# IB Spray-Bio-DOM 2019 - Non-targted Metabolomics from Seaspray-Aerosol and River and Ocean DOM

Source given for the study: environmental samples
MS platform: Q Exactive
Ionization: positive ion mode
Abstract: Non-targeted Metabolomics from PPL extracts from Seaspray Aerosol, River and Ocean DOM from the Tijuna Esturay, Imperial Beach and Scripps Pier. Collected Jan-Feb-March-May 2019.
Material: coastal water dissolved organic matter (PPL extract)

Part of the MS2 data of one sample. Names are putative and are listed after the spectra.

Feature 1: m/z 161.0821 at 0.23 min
# >30%
93.0448 [C5H5N2+ (C3H4N2 lost)],120.0557 [C6H6N3+ (C2H3N lost)],161.0826 [C8H9N4+ precursor]
# 5-30%
79.0293 [C4H3N2+ (C4H6N2 lost)],92.0495 [C6H6N+ (C2H3N3 lost)],95.0604 [C5H7N2+ (C3H2N2 lost)],96.0444,108.0556 [C5H6N3+ (C3H3N lost)],111.0554,119.0605 [C7H7N2+ (CH2N2 lost)],121.0635 [C6H7N3+•],134.0714 [C7H8N3+ (HCN lost)]
# <5%
94.0527,105.0446,107.0604 [C6H7N2+ (C2H2N2 lost)],110.0602,133.1016,136.0507
Feature 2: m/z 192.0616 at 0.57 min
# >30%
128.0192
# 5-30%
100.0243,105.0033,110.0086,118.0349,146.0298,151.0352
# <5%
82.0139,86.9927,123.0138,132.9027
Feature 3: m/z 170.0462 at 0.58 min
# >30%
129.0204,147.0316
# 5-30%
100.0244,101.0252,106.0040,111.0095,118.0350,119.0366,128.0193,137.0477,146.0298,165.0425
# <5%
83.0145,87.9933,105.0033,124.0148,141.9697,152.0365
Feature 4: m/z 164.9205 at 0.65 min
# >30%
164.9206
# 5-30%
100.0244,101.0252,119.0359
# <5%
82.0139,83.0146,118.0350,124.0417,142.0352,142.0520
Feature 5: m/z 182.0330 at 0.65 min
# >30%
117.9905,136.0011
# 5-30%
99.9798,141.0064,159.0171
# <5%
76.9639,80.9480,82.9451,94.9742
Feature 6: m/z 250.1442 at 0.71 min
# >30%
250.1442 [C14H20NO3+ precursor]
# <5%
80.9482,82.9452,160.1122 [C11H14N+ (C3H6O3 lost)],176.1074 [C11H14NO+ (C3H6O2 lost)],188.1075 [C12H14NO+ (C2H6O2 lost)],188.1266,190.0856 [C11H12NO2+ (C3H8O lost)],190.1228 [C12H16NO+ (C2H4O2 lost)],192.1018 [C11H14NO2+ (C3H6O lost)],204.1019 [C12H14NO2+ (C2H6O lost)],204.1381 [C13H18NO+ (CH2O2 lost)],206.1171 [C12H16NO2+ (C2H4O lost)],214.1234 [C14H16NO+ (2 H2O lost)],226.9320,232.0966,232.1334 [C14H18NO2+ (H2O lost)],232.1700
Feature 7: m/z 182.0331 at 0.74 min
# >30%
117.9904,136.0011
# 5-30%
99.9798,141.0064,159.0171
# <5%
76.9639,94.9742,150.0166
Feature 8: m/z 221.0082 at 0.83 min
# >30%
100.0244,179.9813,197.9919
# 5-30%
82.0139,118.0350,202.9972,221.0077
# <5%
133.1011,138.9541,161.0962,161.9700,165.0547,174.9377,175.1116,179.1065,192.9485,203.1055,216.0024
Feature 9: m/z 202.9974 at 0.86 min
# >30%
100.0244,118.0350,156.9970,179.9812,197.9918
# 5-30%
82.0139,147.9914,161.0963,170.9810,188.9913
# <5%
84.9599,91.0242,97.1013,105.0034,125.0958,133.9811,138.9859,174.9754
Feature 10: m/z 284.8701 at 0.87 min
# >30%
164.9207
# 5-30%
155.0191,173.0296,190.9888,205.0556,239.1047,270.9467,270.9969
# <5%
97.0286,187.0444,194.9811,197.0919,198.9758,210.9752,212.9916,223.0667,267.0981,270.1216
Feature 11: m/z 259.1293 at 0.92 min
# >30%
259.1292 [C11H19N2O5+ precursor]
# 5-30%
184.0845 [C8H12N2O3+•],213.0873 [C9H13N2O4+ (C2H6O lost)],241.1184 [C11H17N2O4+ (H2O lost)],244.1056 [C10H16N2O5+•]
# <5%
84.0445 [C4H6NO+ (C7H13NO4 lost)],98.0601 [C5H8NO+ (C6H11NO4 lost)],100.0756 [C5H10NO+ (C6H9NO4 lost)],114.0549 [C5H8NO2+ (C6H11NO3 lost)],138.0914 [C8H12NO+ (C3H7NO4 lost)],151.0866 [C8H11N2O+ (C3H8O4 lost)],171.0775 [C7H11N2O3+ (C4H8O2 lost)],185.0925 [C8H13N2O3+ (C3H6O2 lost)],199.1085 [C9H15N2O3+ (C2H4O2 lost)],212.0798 [C9H12N2O4+•],223.1086 [C11H15N2O3+ (2 H2O lost)],227.0522,241.0652
Feature 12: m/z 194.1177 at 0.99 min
# >30%
135.0441 [C8H7O2+ (C3H9N lost)],194.1176 [C11H16NO2+ precursor]
# 5-30%
85.0286 [C4H5O2+ (C7H11N lost)],127.0390,170.9732
# <5%
86.0966,97.0285,99.0442 [C5H7O2+ (C6H9N lost)],107.0493 [C7H7O+ (C4H9NO lost)],130.0167,141.9705,142.9784,145.0497,148.0510,148.0759 [C9H10NO+ (C2H6O lost)],159.0654,176.0699,176.1065 [C11H14NO+ (H2O lost)]
Feature 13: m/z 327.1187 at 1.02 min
# >30%
309.1086 [C14H17N2O6+ (H2O lost)],327.1199 [C14H19N2O7+ precursor]
# 5-30%
111.0441 [C6H7O2+],184.0969 [C9H14NO3+ (C5H5NO4 lost)],253.0823 [C11H13N2O5+ (C3H6O2 lost)],263.1028 [C13H15N2O4+ (CH2O2 + H2O lost)],264.0880,265.1195,267.0981 [C12H15N2O5+ (C2H4O2 lost)],273.0888,281.1138 [C13H17N2O5+ (CH2O2 lost)],282.0981 [C13H16NO6+ (CH3NO lost)],291.0977 [C14H15N2O5+ (2 H2O lost)],291.1347,292.0826 [C14H14NO6+ (H2O + NH3 lost)],309.0684,309.1471,310.0868
Feature 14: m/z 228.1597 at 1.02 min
# >30%
228.1595 [C12H22NO3+ precursor]
# 5-30%
210.1490 [C12H20NO2+ (H2O lost)]
# <5%
96.0809 [C6H10N+ (C6H12O3 lost)],108.0808 [C7H10N+ (C5H12O3 lost)],148.0184,150.0915 [C9H12NO+ (C3H10O2 lost)],164.0708,164.1063 [C10H14NO+ (C2H8O2 lost)],168.0645,168.1017 [C9H14NO2+ (C3H8O lost)],168.1382 [C10H18NO+ (C2H4O2 lost)],182.0813,182.1168 [C10H16NO2+ (C2H6O lost)],192.0652,192.1382 [C12H18NO+ (2 H2O lost)],210.0398,210.0758,210.1122
Feature 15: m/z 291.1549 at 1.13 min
# >30%
169.0973 [C8H13N2O2+ (C4H10O4 lost)],179.0817 [C9H11N2O2+ (C3H12O4 lost)],193.0974 [C10H13N2O2+ (C2H10O4 lost)],211.1079 [C10H15N2O3+ (C2H8O3 lost)],249.1447 [C10H21N2O5+ (C2H2O lost)]
# 5-30%
88.0759 [C4H10NO+],137.0710 [C7H9N2O+ (C5H14O5 lost)],151.0868 [C8H11N2O+ (C4H12O5 lost)],170.0820 [C8H12NO3+ (C4H11NO3 lost)],181.0974 [C9H13N2O2+ (C3H10O4 lost)],231.1340 [C10H19N2O4+ (C2H4O2 lost)],247.1069,259.1289 [C11H19N2O5+ (CH4O lost)],273.0522,273.0867,273.1231,273.1515,274.1442
Feature 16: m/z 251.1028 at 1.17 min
# >30%
251.1038 [C12H15N2O4+ precursor]
# 5-30%
207.1125 [C11H15N2O2+ (CO2 lost)],233.0927 [C12H13N2O3+ (H2O lost)],233.1287
# <5%
111.0441 [C6H7O2+ (C6H8N2O2 lost)],152.0705 [C8H10NO2+ (C4H5NO2 lost)],159.0806 [C11H11O+ (CH4N2O3 lost)],161.1072 [C10H13N2+ (C2H2O4 lost)],178.0861 [C10H12NO2+ (C2H3NO2 lost)],189.0117,189.1026 [C11H13N2O+ (CH2O3 lost)],191.0824 [C10H11N2O2+ (C2H4O2 lost)],205.1005,206.0818 [C11H12NO3+ (CH3NO lost)],206.1182,233.0584,234.0750,234.1134
Feature 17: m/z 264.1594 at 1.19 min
# >30%
144.0656 [C6H10NO3+ (C9H12 lost)],264.1598 [C15H22NO3+ precursor]
# 5-30%
246.1119
# <5%
83.0495,111.0443,134.0810,160.1115,190.0710,200.1077,202.1230 [C13H16NO+ (C2H6O2 lost)],204.1013 [C12H14NO2+ (C3H8O lost)],218.0831,218.1174 [C13H16NO2+ (C2H6O lost)],220.1319,236.0904,246.0730,246.1512,247.1111
Feature 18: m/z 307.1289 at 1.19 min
# >30%
307.1299 [C15H19N2O5+ precursor]
# 5-30%
289.1184 [C15H17N2O4+ (H2O lost)]
# <5%
85.0286 [C4H5O2+],88.0759 [C4H10NO+],109.0648 [C7H9O+ (C8H10N2O4 lost)],163.0752 [C10H11O2+ (C5H8N2O3 lost)],200.1067 [C13H14NO+ (C2H5NO4 lost)],245.1290 [C14H17N2O2+ (CH2O3 lost)],261.0884,261.1245 [C14H17N2O3+ (CH2O2 lost)],263.1017,263.1383 [C14H19N2O3+ (CO2 lost)],271.0705,271.1077 [C15H15N2O3+ (2 H2O lost)],272.0904,289.0818,289.1522,290.1047
Feature 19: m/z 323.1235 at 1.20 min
# >30%
323.1248 [C15H19N2O6+ precursor]
# 5-30%
261.1242 [C14H17N2O3+ (CH2O3 lost)],277.1178 [C14H17N2O4+ (CH2O2 lost)],279.1349 [C14H19N2O4+ (CO2 lost)],287.1023 [C15H15N2O4+ (2 H2O lost)],305.1133 [C15H17N2O5+ (H2O lost)],305.1498,306.0978 [C15H16NO6+ (NH3 lost)]
# <5%
95.0492 [C6H7O+],216.1023 [C13H14NO2+ (C2H5NO4 lost)],219.1131 [C12H15N2O2+ (C3H4O4 lost)],235.1078 [C12H15N2O3+ (C3H4O3 lost)],259.1066,260.0922 [C14H14NO4+ (CH5NO2 lost)],263.1034 [C13H15N2O4+ (C2H4O2 lost)],278.1038,288.0844,305.0757
Feature 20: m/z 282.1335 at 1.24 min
# >30%
282.1345 [C14H20NO5+ precursor]
# 5-30%
88.0758 [C4H10NO+ (C10H10O4 lost)],132.1021 [C6H14NO2+ (C8H6O3 lost)],136.0617,149.0962 [C10H13O+ (C4H7NO4 lost)],151.0755 [C9H11O2+ (C5H9NO3 lost)],178.0863 [C10H12NO2+ (C4H8O3 lost)],194.1172 [C11H16NO2+ (C3H4O3 lost)],224.0923 [C11H14NO4+ (C3H6O lost)],236.1280 [C13H18NO3+ (CH2O2 lost)],264.0882,264.1213
# <5%
191.1069 [C12H15O2+ (C2H5NO3 lost)],214.1072 [C10H16NO4+ (C4H4O lost)],236.0915 [C12H14NO4+ (C2H6O lost)],240.1227 [C12H18NO4+ (C2H2O lost)],246.0743,264.1617

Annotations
1 (161.0821): Ion formula C8H9N4+; adduct and structure open.
2 (192.0616): Not annotated.
3 (170.0462): No annotation.
4 (164.9205): Unknown.
5 (182.0330): No confident match or formula.
6 (250.1442): Ion formula C14H20NO3+; adduct and structure open.
7 (182.0331): Unassigned.
8 (221.0082): No confident match or formula.
9 (202.9974): No annotation.
10 (284.8701): No confident match or formula.
11 (259.1293): Likely formula C11H18N2O5 ([M+H]+, ion C11H19N2O5+).
12 (194.1177): Ion formula C11H16NO2+; adduct and structure open.
13 (327.1187): Likely formula C14H18N2O7 ([M+H]+, ion C14H19N2O7+).
14 (228.1597): Ion formula C12H22NO3+; adduct and structure open.
15 (291.1549): Likely formula C12H22N2O6 ([M+H]+, ion C12H23N2O6+).
16 (251.1028): Ion formula C12H15N2O4+; adduct and structure open.
17 (264.1594): Ion formula C15H22NO3+; adduct and structure open.
18 (307.1289): Ion formula C15H19N2O5+; adduct and structure open.
19 (323.1235): Ion formula C15H19N2O6+; adduct and structure open.
20 (282.1335): Likely formula C14H19NO5 ([M+H]+, ion C14H20NO5+). Class: Carboxylic acids and derivatives.
